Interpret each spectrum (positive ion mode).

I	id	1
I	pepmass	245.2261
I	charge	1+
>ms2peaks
57.070 = 58 C4H9+, 67.054 = 129 C5H7+, 69.070 = 68 C5H9+, 79.054 = 84 C6H7+
81.070 = 177 C6H9+, 91.054 = 151 C7H7+, 93.070 = 140 C7H9+, 95.085 = 170 C7H11+
105.070 = 143 C8H9+, 107.085 = 104 C8H11+, 109.065 = 54, 109.101 = 102 C8H13+
117.070 = 51 C9H9+, 119.085 = 196 C9H11+, 121.101 = 161, 123.117 = 58
131.085 = 52 C10H11+, 133.101 = 237 C10H13+, 135.116 = 104 C10H15+, 147.117 = 178 C11H15+ (C7H14 lost)
149.132 = 103 C11H17+ (C7H12 lost), 161.132 = 175 C12H17+ (C6H12 lost), 163.148 = 99 C12H19+ (C6H10 lost), 169.086 = 69
175.148 = 141 C13H19+ (C5H10 lost), 189.163 = 87 C14H21+ (C4H8 lost), 227.179 = 64, 245.226 = 1000 precursor
-> Composition C18H29+; not identified further. tR 0.3 min. Collision energy 32.

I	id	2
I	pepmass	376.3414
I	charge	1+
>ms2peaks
55.054 = 71 C4H7+, 57.070 = 308 C4H9+, 67.054 = 174 C5H7+, 69.070 = 113 C5H9+
71.085 = 235 C5H11+, 79.054 = 65 C6H7+, 81.070 = 341 C6H9+, 83.085 = 150 C6H11+
85.101 = 156 C6H13+, 93.070 = 114 C7H9+, 95.085 = 313 C7H11+, 97.101 = 111 C7H13+
105.070 = 101 C8H9+, 107.085 = 104 C8H11+, 109.101 = 287 C8H13+, 111.117 = 70 C8H15+
119.085 = 66 C9H11+, 121.101 = 96, 123.117 = 104, 133.101 = 110 C10H13+
135.116 = 145 C10H15+, 147.117 = 220 C11H15+, 161.132 = 166 C12H17+, 175.148 = 81 C13H19+
267.268 = 210 C18H35O+, 341.269 = 76, 341.305 = 1000 C21H41O3+ (H2O + NH3 lost), 359.316 = 240 C21H43O4+ (NH3 lost)
-> Composition C21H46NO4+; not identified further. Likely class: Glycerolipids. tR 0.4 min. Collision energy 32.

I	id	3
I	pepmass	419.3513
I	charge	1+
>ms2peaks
57.070 = 556 C4H9+, 67.054 = 62 C5H7+, 69.070 = 103 C5H9+, 71.085 = 1000 C5H11+
81.070 = 127 C6H9+, 83.086 = 87 C6H11+, 85.101 = 618 C6H13+, 93.070 = 75 C7H9+
95.085 = 196 C7H11+, 107.085 = 85 C8H11+, 109.101 = 93 C8H13+, 119.085 = 57 C9H11+
121.101 = 81, 127.148 = 97 C9H19+, 131.086 = 53 C10H11+, 133.101 = 89 C10H13+
145.101 = 81 C11H13+, 147.117 = 63 C11H15+, 149.023 = 681, 157.101 = 57 C12H13+
159.117 = 83 C12H15+, 313.288 = 57 C23H37+, 355.338 = 62, 357.314 = 66 C25H41O+ (C2H6O2 lost)
365.319 = 152 C27H41+ (3 H2O lost), 383.330 = 256 C27H43O+ (2 H2O lost), 401.341 = 299 C27H45O2+ (H2O lost), 419.353 = 598 precursor
-> Composition C27H47O3+; not identified further. Likely class: Steroids and steroid derivatives. tR 0.4 min. Collision energy 32.

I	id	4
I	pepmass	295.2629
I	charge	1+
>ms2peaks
55.054 = 323 C4H7+, 57.070 = 226 C4H9+, 67.054 = 245 C5H7+, 69.070 = 628 C5H9+
81.070 = 509 C6H9+, 83.085 = 564 C6H11+, 93.070 = 181 C7H9+, 95.085 = 464 C7H11+
97.065 = 107 C6H9O+, 97.101 = 452 C7H13+, 107.085 = 160 C8H11+, 109.101 = 294 C8H13+
111.117 = 180 C8H15+, 119.085 = 156 C9H11+, 121.101 = 201, 123.117 = 207
133.101 = 241 C10H13+, 135.116 = 164 C10H15+, 147.117 = 159 C11H15+, 149.132 = 188 C11H17+
161.132 = 164 C12H17+, 163.148 = 135 C12H19+, 165.127 = 115 C11H17O+, 175.148 = 149
189.164 = 106, 245.226 = 865 C18H29+ (CH6O2 lost), 263.237 = 1000 C18H31O+ (CH4O lost), 295.263 = 438 precursor
-> Composition C19H35O2+; not identified further. Likely class: Fatty Acyls. tR 0.4 min. Collision energy 32.

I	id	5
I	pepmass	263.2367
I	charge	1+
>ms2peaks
57.070 = 85 C4H9+, 67.054 = 212 C5H7+, 69.070 = 78 C5H9+, 79.054 = 69 C6H7+
81.070 = 377 C6H9+, 83.085 = 69 C6H11+, 91.054 = 66 C7H7+, 93.070 = 118 C7H9+
95.085 = 348 C7H11+, 105.070 = 94 C8H9+, 107.085 = 93 C8H11+, 109.101 = 253 C8H13+
119.085 = 115 C9H11+, 121.101 = 136, 123.116 = 117, 133.101 = 152 C10H13+
135.116 = 103 C10H15+, 137.132 = 46 C10H17+, 147.117 = 100 C11H15+, 149.132 = 105 C11H17+
161.132 = 93 C12H17+, 163.148 = 78 C12H19+, 165.163 = 72 C12H21+ (C6H10O lost), 175.148 = 85 C13H19+ (C5H12O lost)
179.179 = 56 C13H23+ (C5H8O lost), 189.163 = 57 C14H21+ (C4H10O lost), 245.226 = 484 C18H29+ (H2O lost), 263.236 = 1000 precursor
-> Composition C18H31O+; not identified further. Likely class: Fatty Acyls. tR 0.4 min. Collision energy 32.

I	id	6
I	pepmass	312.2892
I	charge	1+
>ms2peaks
55.054 = 508 C4H7+, 57.070 = 532 C4H9+, 67.054 = 466 C5H7+, 69.070 = 983 C5H9+
71.085 = 283 C5H11+, 81.070 = 658 C6H9+, 83.085 = 677 C6H11+, 93.070 = 311 C7H9+
95.085 = 806 C7H11+, 97.064 = 224 C6H9O+, 97.101 = 492 C7H13+, 107.085 = 304 C8H11+
109.101 = 455 C8H13+, 119.085 = 205 C9H11+, 121.100 = 231, 123.117 = 254
135.116 = 329 C10H15+, 147.117 = 235 C11H15+, 149.133 = 231 C11H17+, 153.126 = 195
161.132 = 215 C12H17+, 217.852 = 199, 245.226 = 855 C18H29+ (CH9NO2 lost), 248.246 = 211
263.236 = 1000 C18H31O+ (CH7NO lost), 294.240 = 581, 295.262 = 311 C19H35O2+ (NH3 lost), 312.292 = 343 precursor
-> Composition C19H38NO2+; not identified further. Likely class: Fatty Acyls. tR 0.4 min. Collision energy 32.

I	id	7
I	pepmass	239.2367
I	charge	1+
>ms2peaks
55.054 = 160 C4H7+, 57.034 = 60 C3H5O+, 57.070 = 1000 C4H9+, 67.054 = 349 C5H7+
69.070 = 276 C5H9+, 71.085 = 771 C5H11+, 79.054 = 65 C6H7+, 81.070 = 494 C6H9+
83.085 = 325 C6H11+, 85.101 = 347 C6H13+, 91.054 = 48, 93.070 = 59 C7H9+
95.085 = 725 C7H11+, 97.101 = 139 C7H13+, 99.080 = 45 C6H11O+, 107.085 = 57 C8H11+
109.101 = 322 C8H13+, 113.082 = 52, 119.085 = 51, 121.101 = 52
123.080 = 96, 123.117 = 128, 133.101 = 65, 137.082 = 67
155.092 = 52, 179.092 = 98, 197.102 = 96, 221.116 = 54
-> Composition C16H31O+; not identified further. Likely class: Fatty Acyls. tR 0.5 min. Collision energy 32.

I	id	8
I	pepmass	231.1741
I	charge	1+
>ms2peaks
67.054 = 135 C5H7+, 81.070 = 150 C6H9+, 91.054 = 185 C7H7+, 93.070 = 141 C7H9+
95.049 = 148 C6H7O+, 95.085 = 203 C7H11+, 97.101 = 126 C7H13+, 105.070 = 158 C8H9+
107.085 = 164 C8H11+, 109.101 = 130 C8H13+, 117.070 = 130 C9H9+, 119.085 = 211 C9H11+
121.101 = 204, 125.096 = 153 C8H13O+, 129.070 = 166 C10H9+, 131.085 = 184 C10H11+
133.101 = 203 C10H13+ (C6H10O lost), 141.000 = 365, 143.085 = 192 C11H11+ (C5H12O lost), 147.116 = 130 C11H15+ (C5H8O lost)
157.101 = 192 C12H13+ (C4H10O lost), 158.027 = 488, 171.117 = 190 C13H15+ (C3H8O lost), 189.111 = 309
203.179 = 138 C15H23+ (CO lost), 213.163 = 556 C16H21+ (H2O lost), 214.089 = 467, 231.174 = 1000 precursor
-> Composition C16H23O+; not identified further. tR 0.5 min. Collision energy 32.

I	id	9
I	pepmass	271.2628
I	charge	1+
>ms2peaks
55.054 = 87 C4H7+, 57.070 = 266 C4H9+, 67.054 = 72 C5H7+, 69.070 = 164 C5H9+
71.085 = 138 C5H11+, 81.070 = 110 C6H9+, 83.085 = 124 C6H11+, 85.101 = 67 C6H13+
93.070 = 51 C7H9+, 95.085 = 138 C7H11+, 97.065 = 36 C6H9O+, 97.101 = 87 C7H13+
103.075 = 129 C5H11O2+, 107.085 = 47 C8H11+, 109.101 = 89 C8H13+, 111.116 = 42 C8H15+
117.091 = 72 C6H13O2+, 119.085 = 36, 121.101 = 67, 123.117 = 53
133.101 = 43, 135.117 = 44 C10H15+, 147.117 = 62, 149.132 = 39 C11H17+
165.127 = 42, 217.195 = 56, 235.205 = 59, 271.263 = 1000 precursor
-> C17H35O2+; most likely C17H34O2 as [M+H]+. No structure assigned. Likely class: Fatty Acyls. tR 0.5 min. Collision energy 32.
Chance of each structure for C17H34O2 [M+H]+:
  Methyl hexadecanoate, CCCCCCCCCCCCCCCC(=O)OC, p=37%
  something else, p=63%

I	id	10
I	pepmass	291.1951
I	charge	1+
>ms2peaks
55.054 = 154 C4H7+, 67.054 = 282 C5H7+, 69.070 = 260 C5H9+, 79.054 = 208 C6H7+
81.070 = 554 C6H9+, 91.054 = 179 C7H7+, 93.070 = 299 C7H9+, 95.085 = 561 C7H11+
105.070 = 186 C8H9+, 107.085 = 235 C8H11+, 109.065 = 152 C7H9O+, 109.101 = 525 C8H13+
111.081 = 149 C7H11O+, 119.085 = 196 C9H11+, 121.101 = 267, 123.080 = 256
123.117 = 152, 131.086 = 145 C10H11+, 133.101 = 165 C10H13+, 135.116 = 185 C10H15+
145.101 = 125 C11H13+, 147.117 = 152 C11H15+, 149.132 = 142 C11H17+, 163.111 = 126 C11H15O+
175.148 = 137 C13H19+, 273.185 = 357 C18H25O2+ (H2O lost), 273.254 = 200, 291.195 = 1000 precursor
-> Composition C18H27O3+; not identified further. tR 0.5 min. Collision energy 32.

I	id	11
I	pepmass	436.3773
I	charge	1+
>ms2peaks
55.054 = 215 C4H7+, 57.070 = 250 C4H9+, 67.054 = 138 C5H7+, 69.070 = 335 C5H9+
71.049 = 170 C4H7O+, 71.085 = 138 C5H11+, 74.096 = 273, 79.054 = 148 C6H7+
81.070 = 348 C6H9+, 85.064 = 136 C5H9O+, 93.070 = 160 C7H9+, 95.085 = 338 C7H11+
97.064 = 312 C6H9O+, 97.101 = 186 C7H13+, 99.044 = 254 C5H7O2+, 107.086 = 144 C8H11+
109.101 = 273 C8H13+, 121.101 = 140, 123.080 = 258, 123.116 = 132
147.116 = 171 C11H15+, 159.117 = 167 C12H15+, 213.836 = 291, 300.981 = 183
365.319 = 313 C27H41+ (H9NO3 lost), 383.330 = 861 C27H43O+ (2 H2O + NH3 lost), 401.340 = 1000 C27H45O2+ (H2O + NH3 lost), 419.353 = 600 C27H47O3+ (NH3 lost)
-> Composition C27H50NO3+; not identified further. tR 0.6 min. Collision energy 32.

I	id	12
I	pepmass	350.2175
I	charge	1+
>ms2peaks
55.054 = 254 C4H7+, 59.049 = 334 C3H7O+, 69.070 = 334 C5H9+, 71.049 = 188 C4H7O+
73.065 = 243 C4H9O+, 81.070 = 206 C6H9+, 83.049 = 176 C5H7O+, 83.086 = 220 C6H11+
95.049 = 340 C6H7O+, 95.085 = 439 C7H11+, 97.065 = 1000 C6H9O+, 99.044 = 552 C5H7O2+
101.060 = 789 C5H9O2+, 109.065 = 453 C7H9O+, 111.044 = 176 C6H7O2+, 111.080 = 241 C7H11O+
113.060 = 393 C6H9O2+, 115.075 = 547 C6H11O2+, 121.101 = 193, 123.080 = 720
125.060 = 210 C7H9O2+, 127.074 = 192 C7H11O2+, 131.070 = 395 C6H11O3+, 137.096 = 289 C9H13O+
157.086 = 204 C8H13O3+, 169.086 = 391 C9H13O3+, 183.103 = 254 C13H13N+•, 267.803 = 202
-> Composition C16H32NO7+; not identified further. tR 0.7 min. Collision energy 32.

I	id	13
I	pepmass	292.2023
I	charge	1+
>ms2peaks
72.081 = 611 C4H10N+, 97.065 = 42, 109.065 = 29, 112.112 = 41 C7H14N+
115.075 = 33, 119.049 = 47 C8H7O+, 131.070 = 35, 146.165 = 55
147.044 = 846 C9H7O2+, 169.086 = 45, 204.102 = 970 C12H14NO2+ (C4H12N2 lost), 221.128 = 139 C12H17N2O2+ (C4H9N lost)
275.175 = 609 C16H23N2O2+ (NH3 lost), 292.201 = 1000 precursor
-> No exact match. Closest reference: a known compound, NCCCCNCCCNC(=O)C=Cc1ccccc1 ([M+H]+ 276.2070), shifted by +15.9949 (+O). (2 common, 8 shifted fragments) Ion C16H26N3O2+, neutral C16H25N3O2. Reads as an extra oxygen (hydroxylated or oxidized form). Treat the relationship as a lead only. tR 1.2 min. Collision energy 32.

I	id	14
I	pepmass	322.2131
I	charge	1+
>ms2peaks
57.034 = 27 C3H5O+, 72.081 = 331 C4H10N+, 84.080 = 17, 95.085 = 22 C7H11+
97.065 = 25 C6H9O+, 99.044 = 34 C5H7O2+, 100.075 = 21, 111.080 = 31 C7H11O+
112.112 = 27 C7H14N+, 113.060 = 17, 117.033 = 22 C8H5O+, 129.138 = 26 C7H17N2+
145.028 = 173 C9H5O2+, 146.165 = 36 C7H20N3+, 177.054 = 522 C10H9O3+, 233.128 = 18
234.112 = 379 C13H16NO3+ (C4H12N2 lost), 234.975 = 16, 251.139 = 159 C13H19N2O3+ (C4H9N lost), 251.174 = 59 C14H23N2O2+ (C3H5NO lost)
253.192 = 17, 300.990 = 21, 305.185 = 251 C17H25N2O3+ (NH3 lost), 322.212 = 1000 precursor
-> C17H28N3O3+; most likely C17H27N3O3 as [M+H]+. No structure assigned. tR 1.3 min. Collision energy 32.
Chance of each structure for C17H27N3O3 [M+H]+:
  COc1cc(C=CC(=O)NCCCNCCCCN)ccc1O (in silico), p=18%
  COc1cc(C=CC(=O)NCCCCNCCCN)ccc1O, p=16%
  something else, p=66%

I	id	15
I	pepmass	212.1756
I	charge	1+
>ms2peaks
70.065 = 122 C4H8N+, 72.081 = 408 C4H10N+, 82.065 = 28, 84.081 = 132 C5H10N+
89.059 = 37, 96.081 = 49 C6H10N+, 98.060 = 46 C5H8NO+, 110.096 = 104 C7H12N+
124.075 = 186 C7H10NO+ (C4H12N2 lost), 126.091 = 257 C7H12NO+ (C4H10N2 lost), 127.122 = 53 C7H15N2+ (C4H7NO lost), 128.106 = 35
141.102 = 176 C7H13N2O+ (C4H9N lost), 143.117 = 167 C7H15N2O+ (C4H7N lost), 166.133 = 30, 180.149 = 932 C10H18N3+ (CH4O lost)
195.122 = 43, 195.149 = 122 C11H19N2O+ (NH3 lost), 212.175 = 1000 precursor
-> Composition C11H22N3O+; not identified further. tR 1.3 min. Collision energy 32.

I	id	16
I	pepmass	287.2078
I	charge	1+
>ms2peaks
72.081 = 19 C4H10N+, 82.945 = 251, 88.039 = 28 C3H6NO2+, 90.976 = 89
113.071 = 179 C5H9N2O+, 116.070 = 70 C5H10NO2+, 155.118 = 416 C8H15N2O+, 218.920 = 89
218.986 = 23, 219.024 = 16, 255.181 = 158 C12H23N4O2+ (CH4O lost), 270.182 = 17 C13H24N3O3+ (NH3 lost)
287.208 = 1000 precursor
-> Composition C13H27N4O3+; not identified further. tR 1.3 min. Collision energy 32.

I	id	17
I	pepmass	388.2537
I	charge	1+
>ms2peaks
84.080 = 32, 89.060 = 724 C4H9O2+ from *CCOCCO, 97.065 = 32, 109.064 = 31
133.086 = 453 C6H13O3+ from *CCOCCOCCO, 169.085 = 35, 177.112 = 131 C8H17O4+ from *CCOCCOCCOCCO, 194.021 = 34
371.227 = 1000 C16H35O9+ (NH3 lost), 388.251 = 120 precursor
-> [M+NH4]+ of C16H34O9: Octaethylene glycol, OCCOCCOCCOCCOCCOCCOCCOCCO. Likely class: Organooxygen compounds. tR 1.3 min. Collision energy 32.
Chance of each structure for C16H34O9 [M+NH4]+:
  Octaethylene glycol, OCCOCCOCCOCCOCCOCCOCCOCCO, p=91%
  something else, p=9%

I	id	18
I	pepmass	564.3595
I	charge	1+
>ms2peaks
62.982 = 34, 87.044 = 120 C4H7O2+, 89.060 = 1000 C4H9O2+, 90.976 = 60
96.921 = 32, 97.064 = 33, 98.919 = 59, 133.086 = 546 C6H13O3+
156.041 = 48, 176.065 = 46, 177.112 = 178 C8H17O4+, 188.923 = 31
217.223 = 43, 221.137 = 41 C10H21O5+, 226.950 = 44, 232.897 = 46
234.895 = 31, 459.280 = 33, 547.237 = 54, 547.331 = 837 C24H51O13+ (NH3 lost)
548.331 = 39, 564.362 = 563 precursor
-> Formula C24H50O13, ion [M+NH4]+. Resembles dodecaethylene glycol (OCCOCCOCCOCCOCCOCCOCCOCCOCCOCCOCCOCCO) but not peak for peak; possibly an isomer. Compound class: Organic oxygen compounds / Organooxygen compounds. tR 1.3 min. Collision energy 32.

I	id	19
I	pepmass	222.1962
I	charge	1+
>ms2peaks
70.065 = 880 C4H8N+, 72.081 = 345 C4H10N+, 84.080 = 82 C5H10N+, 96.080 = 37
96.921 = 76, 104.107 = 63, 105.110 = 35, 108.080 = 299 C7H10N+
110.096 = 491 C7H12N+, 120.080 = 32, 122.095 = 37, 123.080 = 47
125.021 = 31, 127.123 = 90 C7H15N2+ (C6H9N lost), 134.096 = 387 C9H12N+ (C4H12N2 lost), 136.112 = 81 C9H14N+ (C4H10N2 lost)
148.111 = 129 C10H14N+ (C3H10N2 lost), 151.086 = 112, 151.122 = 43 C9H15N2+ (C4H9N lost), 153.138 = 1000 C9H17N2+ (C4H7N lost)
162.127 = 66 C11H16N+ (C2H8N2 lost), 164.107 = 68, 180.101 = 346, 181.009 = 197
204.136 = 152, 205.170 = 102 C13H21N2+ (NH3 lost), 217.214 = 46, 222.196 = 568 precursor
-> Composition C13H24N3+; not identified further. tR 1.4 min. Collision energy 32.

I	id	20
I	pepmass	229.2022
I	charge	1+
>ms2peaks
84.080 = 12, 90.976 = 45, 92.981 = 20, 112.112 = 29 C7H14N+
113.071 = 123 C5H9N2O+, 155.118 = 405 C8H15N2O+ (C3H10N2 lost), 172.144 = 18 C8H18N3O+ (C3H7N lost), 212.175 = 90 C11H22N3O+ (NH3 lost)
229.202 = 1000 precursor
-> C11H25N4O+; most likely C11H24N4O as [M+H]+. No structure assigned. tR 1.4 min. Collision energy 32.
Chance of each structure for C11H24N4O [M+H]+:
  NCCCNCCCCN1CCCNC1=O (in silico), p=15%
  N-(3-aminopropyl)-N'-(3-isocyanatopropyl)butane-1,4-diamine, NCCCNCCCCNCCCN=C=O, p=3%
  something else, p=82%

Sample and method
Source: Mus musculus
Mass spectrometer: Thermo Q Exactive HF hybrid Orbitrap
Material: liver
Medium: standard chow diet
Project: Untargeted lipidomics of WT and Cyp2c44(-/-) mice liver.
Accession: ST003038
